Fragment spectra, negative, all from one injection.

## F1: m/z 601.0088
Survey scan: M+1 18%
425.9786 120
424.9786 80 C11H11N2O12P2-
312.9498 71
203.0868 813
202.0788 999
201.0714 362
96.9696 36
79.0539 30
78.9591 260 O3P-
Call: Ion C15H20N2NaO18P2-, likely [M+Na-2H]- of C15H22N2O18P2; structure open. Likely class: Pyrimidine nucleotides. Another ion of the same compound would help confirm this. RT = 6.7 min CE 40.

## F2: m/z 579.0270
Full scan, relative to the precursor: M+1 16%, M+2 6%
579.0251 71 C15H21N2O18P2- precursor
402.9959 238 C9H13N2O12P2-
384.9839 30
323.0289 90 C9H12N2O9P-
299.3109 24
272.9608 47
254.9918 54 C6H8O9P-
203.0871 907
202.0788 999
201.0713 402
158.9256 299
111.0203 70 C4H3N2O2-
96.9700 90 H2O4P-
78.9592 362 O3P-
Call: Ion C15H21N2O18P2-, likely [M-H]- of C15H22N2O18P2; structure open. Likely class: Pyrimidine nucleotides. RT = 6.9 min CE 40.
Ranked candidates for C15H22N2O18P2 [M-H]-: 0.30 Uridine 5'-diphosphoglucuronic acid, O=C(O)C1OC(OP(=O)(O)OP(=O)(O)OCC2OC(n3ccc(=O)[nH]c3=O)C(O)C2O)C(O)C(O)C1O | 0.07 O=CC(O)C(O)C(O)C(OP(=O)(OCC1OC(n2ccc(=O)[nH]c2=O)C(O)C1O)OP(=O)(O)O)C(=O)O | 0.07 O=CC(O)C(O)C(O)C(O)C(=O)OP(=O)(OCC1OC(n2ccc(=O)[nH]c2=O)C(O)C1O)OP(=O)(O)O | 0.06 O=CC(OP(=O)(OCC1OC(n2ccc(=O)[nH]c2=O)C(O)C1O)OP(=O)(O)O)C(O)C(O)C(O)C(=O)O | 0.05 O=C(OP(=O)(OCC1OC(n2ccc(=O)[nH]c2=O)C(O)C1O)OP(=O)(O)O)C1OC(O)C(O)C(O)C1O | 0.45 none of these

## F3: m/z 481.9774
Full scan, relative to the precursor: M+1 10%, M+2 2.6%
481.9776 200 C9H15N3O14P3- precursor
402.0125 66
384.0011 208 C9H12N3O10P2- from *P(=O)(O)OP(=O)(O)OCC1OC(n2ccc(N)nc2=O)C(O)C1O
272.9576 44 C5H7O9P2-
238.8919 44
203.0870 230
202.0788 265
201.0716 88
176.9357 70
174.9804 25 C5H4O5P-
158.9256 999
110.0363 29 C4H4N3O- from *n1ccc(N)nc1=O
78.9592 480 O3P- metaphosphate
Call: C9H16N3O14P3, seen as [M-H]-. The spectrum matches Cytidine triphosphate, Nc1ccn(C2OC(COP(=O)(O)OP(=O)(O)OP(=O)(O)O)C(O)C2O)c(=O)n1 (MSI level 2). (Nucleosides, nucleotides, and analogues > Pyrimidine nucleotides). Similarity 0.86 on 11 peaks. RT = 7.6 min CE 40.

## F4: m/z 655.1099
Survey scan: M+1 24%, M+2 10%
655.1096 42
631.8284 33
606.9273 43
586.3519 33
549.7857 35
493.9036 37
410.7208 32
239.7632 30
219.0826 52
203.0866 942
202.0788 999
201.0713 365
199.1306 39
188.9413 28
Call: Formula only (level 4): ion C23H26ClF2N4O14-; adduct uncertain. RT = 7.0 min CE 40.

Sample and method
Mass spectrometer: Thermo Orbitrap Exploris 120
Sample: run type: pooled QC; material: Tumor cells; chromatography: HILIC; Atlantis Premier BEH Z-HILIC Column (2.1 × 100 mm, 1.7 μm)
Data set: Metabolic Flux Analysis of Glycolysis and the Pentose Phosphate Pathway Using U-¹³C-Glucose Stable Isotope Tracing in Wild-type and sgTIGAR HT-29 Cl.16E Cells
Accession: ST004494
